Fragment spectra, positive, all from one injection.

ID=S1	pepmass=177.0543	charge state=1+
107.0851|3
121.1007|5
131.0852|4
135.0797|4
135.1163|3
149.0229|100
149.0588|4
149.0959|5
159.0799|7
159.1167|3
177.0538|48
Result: Composition C10H9O3+; not identified further. It comes off at 7.7 min.
Candidates for C10H10O4 [M+H-H2O]+, with the chance of each: Monoethyl phthalate, CCOC(=O)c1ccccc1C(=O)O (19%) | none of these (81%)
Peak assignments: 149.0229 = C8H5O3+ (C2H4 lost) | 149.0588 = C9H9O2+ (CO lost) | 177.0538 = C10H9O3+ (precursor)

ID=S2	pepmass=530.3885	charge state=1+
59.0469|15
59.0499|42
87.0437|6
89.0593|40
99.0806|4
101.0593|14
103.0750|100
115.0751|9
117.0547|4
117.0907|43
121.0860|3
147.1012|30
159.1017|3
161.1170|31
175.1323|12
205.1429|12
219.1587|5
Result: Likely formula C25H52O10 ([M+NH4]+, ion C25H56NO10+). It comes off at 6.6 min.
Candidates for C25H52O10 [M+NH4]+, with the chance of each: CC(CO)OCC(C)OCC(C)OCC(C)OCC(C)OCC(C)OCC(C)OCCOCCO (in silico) (13%) | none of these (87%)
Peak assignments: 59.0499 = C3H7O+ | 87.0437 = C4H7O2+ | 89.0593 = C4H9O2+ | 101.0593 = C5H9O2+ | 103.0750 = C5H11O2+ | 115.0751 = C6H11O2+ | 117.0547 = C5H9O3+ | 117.0907 = C6H13O2+ | 147.1012 = C7H15O3+ | 161.1170 = C8H17O3+ | 175.1323 = C9H19O3+ | 205.1429 = C10H21O4+ | 219.1587 = C11H23O4+

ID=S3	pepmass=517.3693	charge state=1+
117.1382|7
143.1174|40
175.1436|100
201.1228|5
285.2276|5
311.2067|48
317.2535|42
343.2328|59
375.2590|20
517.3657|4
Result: Likely formula C24H48N6O6 ([M+H]+, ion C24H49N6O6+). It comes off at 5.5 min.
Candidates for C24H48N6O6 [M+H]+, with the chance of each: COC(=O)NCCCCCCNC(=O)NCCCCCCNC(=O)NCCCCCCNC(=O)OC (in silico) (21%) | none of these (79%)
Peak assignments: 117.1382 = C6H17N2+ | 143.1174 = C7H15N2O+ | 175.1436 = C8H19N2O2+ | 201.1228 = C9H17N2O3+ | 285.2276 = C14H29N4O2+ | 311.2067 = C15H27N4O3+ | 317.2535 = C15H33N4O3+ | 343.2328 = C16H31N4O4+ | 375.2590 = C17H35N4O5+ | 517.3657 = C24H49N6O6+ (precursor)

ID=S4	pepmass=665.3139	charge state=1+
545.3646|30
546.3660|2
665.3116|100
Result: Unknown. It comes off at 6.8 min.

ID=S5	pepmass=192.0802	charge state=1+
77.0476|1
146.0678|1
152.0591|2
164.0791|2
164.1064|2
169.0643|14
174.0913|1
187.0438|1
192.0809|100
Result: No annotation. It comes off at 5.4 min.

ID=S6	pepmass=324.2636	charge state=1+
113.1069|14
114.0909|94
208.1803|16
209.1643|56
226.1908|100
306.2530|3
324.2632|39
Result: Likely formula C18H33N3O2 ([M+H]+, ion C18H34N3O2+). It comes off at 6.1 min.
Candidates for C18H33N3O2 [M+H]+, with the chance of each: CCCCCC(=O)NCCCCCC(=O)NCCCCCC#N (in silico) (10%) | none of these (90%)
Peak assignments: 113.1069 = C6H13N2+ | 114.0909 = C6H12NO+ | 208.1803 = C12H22N3+ | 209.1643 = C12H21N2O+ | 226.1908 = C12H24N3O+ (C6H10O lost) | 324.2632 = C18H34N3O2+ (precursor)

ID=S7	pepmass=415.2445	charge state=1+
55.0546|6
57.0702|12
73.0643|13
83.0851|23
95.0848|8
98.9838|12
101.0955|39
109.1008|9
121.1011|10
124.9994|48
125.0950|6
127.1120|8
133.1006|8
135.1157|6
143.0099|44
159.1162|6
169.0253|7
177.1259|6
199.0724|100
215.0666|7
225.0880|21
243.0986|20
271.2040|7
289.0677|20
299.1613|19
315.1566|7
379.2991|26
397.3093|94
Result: Likely formula C18H39O8P ([M+H]+, ion C18H40O8P+). Another ion of the same compound would help confirm this. It comes off at 8.4 min.
Peak assignments: 55.0546 = C4H7+ | 57.0702 = C4H9+ | 73.0643 = C4H9O+ | 83.0851 = C6H11+ | 95.0848 = C7H11+ | 98.9838 = H4O4P+ | 101.0955 = C6H13O+ | 109.1008 = C8H13+ | 121.1011 = C9H13+ | 124.9994 = C2H6O4P+ | 125.0950 = C8H13O+ | 127.1120 = C8H15O+ | 133.1006 = C10H13+ | 135.1157 = C10H15+ | 143.0099 = C2H8O5P+ | 159.1162 = C12H15+ | 169.0253 = C4H10O5P+ | 177.1259 = C12H17O+ | 199.0724 = C6H16O5P+ | 215.0666 = C6H16O6P+ | 225.0880 = C8H18O5P+ | 243.0986 = C8H20O6P+ | 299.1613 = C12H28O6P+ | 315.1566 = C12H28O7P+

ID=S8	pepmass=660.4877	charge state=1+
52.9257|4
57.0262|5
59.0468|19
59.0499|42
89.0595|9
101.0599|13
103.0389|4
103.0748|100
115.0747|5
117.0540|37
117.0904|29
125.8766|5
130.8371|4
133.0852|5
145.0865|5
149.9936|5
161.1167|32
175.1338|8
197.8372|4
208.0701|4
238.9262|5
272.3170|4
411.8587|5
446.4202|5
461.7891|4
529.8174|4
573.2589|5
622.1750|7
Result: Likely formula C32H66O12 ([M+NH4]+, ion C32H70NO12+). It comes off at 8.4 min.
Candidates for C32H66O12 [M+NH4]+, with the chance of each: CCOCC(O)COC(C)COC(C)COC(C)COC(C)COC(C)COC(C)COC(C)COC(C)COC(C)CO (7%) | CC(CO)OCC(C)OCC(C)OCC(C)OCC(C)OCC(C)OCC(C)OCC(C)OCC(C)OCC(C)OCCO (in silico) (6%) | none of these (87%)
Peak assignments: 59.0499 = C3H7O+ | 89.0595 = C4H9O2+ | 101.0599 = C5H9O2+ | 103.0389 = C4H7O3+ | 103.0748 = C5H11O2+ | 115.0747 = C6H11O2+ | 117.0540 = C5H9O3+ | 117.0904 = C6H13O2+ | 133.0852 = C6H13O3+ | 161.1167 = C8H17O3+ | 446.4202 = C26H56NO4+

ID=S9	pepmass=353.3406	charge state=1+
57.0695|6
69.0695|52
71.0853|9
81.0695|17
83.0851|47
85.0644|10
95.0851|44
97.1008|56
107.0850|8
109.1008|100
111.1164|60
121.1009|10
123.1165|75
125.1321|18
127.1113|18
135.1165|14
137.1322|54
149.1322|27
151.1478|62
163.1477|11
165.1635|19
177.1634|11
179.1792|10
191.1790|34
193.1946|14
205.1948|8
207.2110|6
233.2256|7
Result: Likely formula C23H44O2 ([M+H]+, ion C23H45O2+). It comes off at 10.8 min.
Peak assignments: 57.0695 = C4H9+ | 69.0695 = C5H9+ | 71.0853 = C5H11+ | 81.0695 = C6H9+ | 83.0851 = C6H11+ | 85.0644 = C5H9O+ | 95.0851 = C7H11+ | 97.1008 = C7H13+ | 107.0850 = C8H11+ | 109.1008 = C8H13+ | 111.1164 = C8H15+ | 121.1009 = C9H13+ | 123.1165 = C9H15+ | 125.1321 = C9H17+ | 127.1113 = C8H15O+ | 135.1165 = C10H15+ | 137.1322 = C10H17+ | 149.1322 = C11H17+ | 151.1478 = C11H19+ | 163.1477 = C12H19+ | 165.1635 = C12H21+ | 177.1634 = C13H21+ | 179.1792 = C13H23+ | 191.1790 = C14H23+ | 193.1946 = C14H25+

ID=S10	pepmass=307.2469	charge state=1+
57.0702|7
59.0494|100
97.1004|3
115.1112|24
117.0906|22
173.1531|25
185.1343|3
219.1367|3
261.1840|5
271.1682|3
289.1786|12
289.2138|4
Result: Likely formula C16H34O5 ([M+H]+, ion C16H35O5+). It comes off at 8.2 min.
Candidates for C16H34O5 [M+H]+, with the chance of each: CCCCOCC(C)OCC(C)OCC(C)OCC(C)O (30%) | 3-[3-[3-(3-butoxypropoxy)propoxy]propoxy]propan-1-ol, CCCCOCCCOCCCOCCCOCCCO (24%) | 2-[2-[2-(2-butoxypropoxy)propoxy]propoxy]propan-1-ol, CCCCOC(C)COC(C)COC(C)COC(C)CO (5%) | none of these (41%)
Peak assignments: 57.0702 = C4H9+ | 59.0494 = C3H7O+ | 115.1112 = C7H15O+ | 117.0906 = C6H13O2+ | 173.1531 = C10H21O2+

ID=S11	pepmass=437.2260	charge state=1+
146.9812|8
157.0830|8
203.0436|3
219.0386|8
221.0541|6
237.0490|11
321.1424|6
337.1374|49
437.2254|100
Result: Likely formula C18H39O8P ([M+Na]+, ion C18H39NaO8P+). It comes off at 8.1 min.
Candidates for C18H39O8P [M+Na]+, with the chance of each: bis(2-butoxyethyl) 2-(4-hydroxybutoxy)ethyl phosphate, CCCCOCCOP(=O)(OCCOCCCC)OCCOCCCCO (36%) | bis(2-butoxyethyl) 2-(3-hydroxybutoxy)ethyl phosphate, CCCCOCCOP(=O)(OCCOCCCC)OCCOCCC(C)O (25%) | bis(2-butoxyethyl) 2-(2-hydroxybutoxy)ethyl phosphate, CCCCOCCOP(=O)(OCCOCCCC)OCCOCC(O)CC (in silico) (4%) | none of these (35%)
Peak assignments: 146.9812 = C2H5NaO4P+ | 157.0830 = C6H14NaO3+ | 203.0436 = C6H13NaO4P+ | 219.0386 = C6H13NaO5P+ | 221.0541 = C6H15NaO5P+ | 237.0490 = C6H15NaO6P+ | 321.1424 = C12H27NaO6P+ | 337.1374 = C12H27NaO7P+ | 437.2254 = C18H39NaO8P+ (precursor)

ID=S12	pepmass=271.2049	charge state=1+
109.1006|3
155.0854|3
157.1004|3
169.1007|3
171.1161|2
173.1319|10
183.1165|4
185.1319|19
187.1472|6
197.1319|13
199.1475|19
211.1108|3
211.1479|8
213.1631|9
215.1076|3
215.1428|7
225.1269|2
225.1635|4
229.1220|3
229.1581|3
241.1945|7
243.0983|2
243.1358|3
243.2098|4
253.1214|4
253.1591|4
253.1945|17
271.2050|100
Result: Composition C19H27O+; not identified further. It comes off at 8.2 min.
Peak assignments: 109.1006 = C8H13+ | 155.0854 = C12H11+ | 157.1004 = C12H13+ | 169.1007 = C13H13+ | 171.1161 = C13H15+ | 173.1319 = C13H17+ (C6H10O lost) | 183.1165 = C14H15+ (C5H12O lost) | 185.1319 = C14H17+ (C5H10O lost) | 187.1472 = C14H19+ (C5H8O lost) | 197.1319 = C15H17+ (C4H10O lost) | 199.1475 = C15H19+ (C4H8O lost) | 211.1479 = C16H19+ (C3H8O lost) | 213.1631 = C16H21+ (C3H6O lost) | 215.1428 = C15H19O+ (C4H8 lost) | 225.1635 = C17H21+ (C2H6O lost) | 229.1581 = C16H21O+ (C3H6 lost) | 241.1945 = C18H25+ (CH2O lost) | 243.2098 = C18H27+ (CO lost) | 253.1945 = C19H25+ (H2O lost) | 271.2050 = C19H27O+ (precursor)

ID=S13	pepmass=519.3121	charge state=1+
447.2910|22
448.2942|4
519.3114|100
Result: Likely formula C24H48O10 ([M+Na]+, ion C24H48NaO10+). It comes off at 7.2 min.
Candidates for C24H48O10 [M+Na]+, with the chance of each: CCCCCCCOCCOCCOCCOCCOCCOCCOCCOCCC(=O)O (39%) | CC(O)COC(C)COC(C)COC(C)COC(C)COC(C)COC(C)COCCC(=O)O (6%) | none of these (55%)
Peak assignments: 447.2910 = C21H44NaO8+ (C3H4O2 lost) | 519.3114 = C24H48NaO10+ (precursor)

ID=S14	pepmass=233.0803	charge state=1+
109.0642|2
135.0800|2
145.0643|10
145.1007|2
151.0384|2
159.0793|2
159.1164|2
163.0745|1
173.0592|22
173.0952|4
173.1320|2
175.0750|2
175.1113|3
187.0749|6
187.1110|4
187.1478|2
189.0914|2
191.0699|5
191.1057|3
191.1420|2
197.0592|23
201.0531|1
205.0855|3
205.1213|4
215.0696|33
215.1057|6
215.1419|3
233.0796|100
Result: Composition C13H13O4+; not identified further. It comes off at 5.7 min.
Peak assignments: 109.0642 = C7H9O+ | 135.0800 = C9H11O+ (C4H2O3 lost) | 145.0643 = C10H9O+ (C3H4O3 lost) | 145.1007 = C11H13+ (C2O4 lost) | 151.0384 = C8H7O3+ (C5H6O lost) | 159.0793 = C11H11O+ (C2H2O3 lost) | 163.0745 = C10H11O2+ (C3H2O2 lost) | 173.0592 = C11H9O2+ (C2H4O2 lost) | 175.0750 = C11H11O2+ (C2H2O2 lost) | 187.0749 = C12H11O2+ (CH2O2 lost) | 191.0699 = C11H11O3+ (C2H2O lost) | 197.0592 = C13H9O2+ (2 H2O lost) | 205.0855 = C12H13O3+ (CO lost) | 215.0696 = C13H11O3+ (H2O lost) | 233.0796 = C13H13O4+ (precursor)

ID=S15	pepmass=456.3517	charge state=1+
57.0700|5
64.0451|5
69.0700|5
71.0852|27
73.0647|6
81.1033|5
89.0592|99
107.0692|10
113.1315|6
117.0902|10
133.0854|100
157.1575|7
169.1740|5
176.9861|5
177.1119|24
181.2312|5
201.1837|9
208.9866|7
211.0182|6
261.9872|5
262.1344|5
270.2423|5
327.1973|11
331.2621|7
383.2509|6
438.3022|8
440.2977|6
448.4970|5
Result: Likely formula C22H46O8 ([M+NH4]+, ion C22H50NO8+). It comes off at 8.6 min.
Candidates for C22H46O8 [M+NH4]+, with the chance of each: CCCCCCCCOCCOCCOCCOCCOCCOCCOCCO (47%) | CCCCC(CC)COCCOCCOCCOCCOCCOCCOCCO (9%) | none of these (44%)
Peak assignments: 57.0700 = C4H9+ | 69.0700 = C5H9+ | 71.0852 = C5H11+ | 73.0647 = C4H9O+ | 89.0592 = C4H9O2+ | 107.0692 = C4H11O3+ | 113.1315 = C8H17+ | 117.0902 = C6H13O2+ | 133.0854 = C6H13O3+ | 157.1575 = C10H21O+ | 177.1119 = C8H17O4+ | 201.1837 = C12H25O2+

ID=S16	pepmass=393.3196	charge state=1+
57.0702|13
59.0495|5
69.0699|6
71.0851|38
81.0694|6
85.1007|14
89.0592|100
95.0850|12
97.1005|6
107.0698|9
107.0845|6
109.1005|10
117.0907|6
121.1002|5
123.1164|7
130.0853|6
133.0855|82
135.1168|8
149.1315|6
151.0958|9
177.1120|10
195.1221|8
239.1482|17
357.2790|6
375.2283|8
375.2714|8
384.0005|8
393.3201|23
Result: Likely formula C21H44O6 ([M+H]+, ion C21H45O6+). It comes off at 9.8 min.
Candidates for C21H44O6 [M+H]+, with the chance of each: 2-[2-[2-[2-(2-undecoxyethoxy)ethoxy]ethoxy]ethoxy]ethanol, CCCCCCCCCCCOCCOCCOCCOCCOCCO (43%) | CCCCCCCC(C)CCOCCOCCOCCOCCOCCO (3%) | CCCCCCC(C)CCCOCCOCCOCCOCCOCCO (3%) | none of these (51%)
Peak assignments: 57.0702 = C4H9+ | 59.0495 = C3H7O+ | 69.0699 = C5H9+ | 71.0851 = C5H11+ | 81.0694 = C6H9+ | 85.1007 = C6H13+ | 95.0850 = C7H11+ | 97.1005 = C7H13+ | 107.0698 = C4H11O3+ | 107.0845 = C8H11+ | 109.1005 = C8H13+ | 117.0907 = C6H13O2+ | 121.1002 = C9H13+ | 123.1164 = C9H15+ | 135.1168 = C10H15+ | 149.1315 = C11H17+ | 151.0958 = C6H15O4+ | 195.1221 = C8H19O5+ | 239.1482 = C10H23O6+ | 393.3201 = C21H45O6+ (precursor)

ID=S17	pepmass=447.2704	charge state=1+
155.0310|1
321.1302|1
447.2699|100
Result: Composition C24H40NaO6+; not identified further. It comes off at 10.4 min.
Peak assignments: 155.0310 = C5H8NaO4+ | 321.1302 = C15H22NaO6+ | 447.2699 = C24H40NaO6+ (precursor)

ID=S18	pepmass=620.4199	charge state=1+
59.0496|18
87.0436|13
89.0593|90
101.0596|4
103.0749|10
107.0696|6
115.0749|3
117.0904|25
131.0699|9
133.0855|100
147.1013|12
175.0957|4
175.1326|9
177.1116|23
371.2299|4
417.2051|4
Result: Likely formula C28H58O13 ([M+NH4]+, ion C28H62NO13+). It comes off at 5.5 min.
Peak assignments: 59.0496 = C3H7O+ | 87.0436 = C4H7O2+ | 89.0593 = C4H9O2+ | 101.0596 = C5H9O2+ | 103.0749 = C5H11O2+ | 107.0696 = C4H11O3+ | 117.0904 = C6H13O2+ | 131.0699 = C6H11O3+ | 133.0855 = C6H13O3+ | 147.1013 = C7H15O3+ | 175.0957 = C8H15O4+ | 175.1326 = C9H19O3+ | 177.1116 = C8H17O4+

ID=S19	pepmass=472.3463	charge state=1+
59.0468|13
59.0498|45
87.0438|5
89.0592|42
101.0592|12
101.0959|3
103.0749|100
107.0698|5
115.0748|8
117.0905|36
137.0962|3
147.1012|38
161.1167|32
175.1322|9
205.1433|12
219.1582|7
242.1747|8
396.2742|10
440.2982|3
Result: Likely formula C22H46O9 ([M+NH4]+, ion C22H50NO9+). It comes off at 6.0 min.
Peak assignments: 59.0498 = C3H7O+ | 87.0438 = C4H7O2+ | 89.0592 = C4H9O2+ | 101.0592 = C5H9O2+ | 103.0749 = C5H11O2+ | 107.0698 = C4H11O3+ | 115.0748 = C6H11O2+ | 117.0905 = C6H13O2+ | 147.1012 = C7H15O3+ | 161.1167 = C8H17O3+ | 175.1322 = C9H19O3+ | 205.1433 = C10H21O4+ | 219.1582 = C11H23O4+ | 242.1747 = C13H24NO3+

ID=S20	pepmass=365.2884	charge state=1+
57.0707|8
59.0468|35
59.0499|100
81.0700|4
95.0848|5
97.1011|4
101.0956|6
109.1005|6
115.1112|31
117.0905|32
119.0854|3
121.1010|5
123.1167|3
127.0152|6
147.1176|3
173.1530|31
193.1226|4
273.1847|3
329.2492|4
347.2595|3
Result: Likely formula C19H40O6 ([M+H]+, ion C19H41O6+). It comes off at 8.8 min.
Candidates for C19H40O6 [M+H]+, with the chance of each: 5,8,11,14-tetramethyl-4,7,10,13,16-pentaoxaicosan-2-ol, CCCCOCC(C)OCC(C)OCC(C)OCC(C)OCC(C)O (11%) | CCCCOC(C)COC(C)COC(C)COC(C)COC(C)CO (10%) | CC(C)COC(C)COC(C)COC(C)COC(C)COC(C)CO (5%) | none of these (74%)
Peak assignments: 57.0707 = C4H9+ | 59.0499 = C3H7O+ | 95.0848 = C7H11+ | 101.0956 = C6H13O+ | 109.1005 = C8H13+ | 115.1112 = C7H15O+ | 117.0905 = C6H13O2+ | 121.1010 = C9H13+ | 173.1530 = C10H21O2+ | 193.1226 = C12H17O2+

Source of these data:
Source given for the study: environmental samples
MS platform: LTQ Orbitrap Elite
Preparation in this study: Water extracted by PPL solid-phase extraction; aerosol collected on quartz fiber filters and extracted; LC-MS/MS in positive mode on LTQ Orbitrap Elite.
Latitude and longitude as deposited: 32.54 N, 117.12 W
Setting: coastal air
Material: aerosol
Method: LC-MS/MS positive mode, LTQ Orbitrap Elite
Site: Border Field
Project: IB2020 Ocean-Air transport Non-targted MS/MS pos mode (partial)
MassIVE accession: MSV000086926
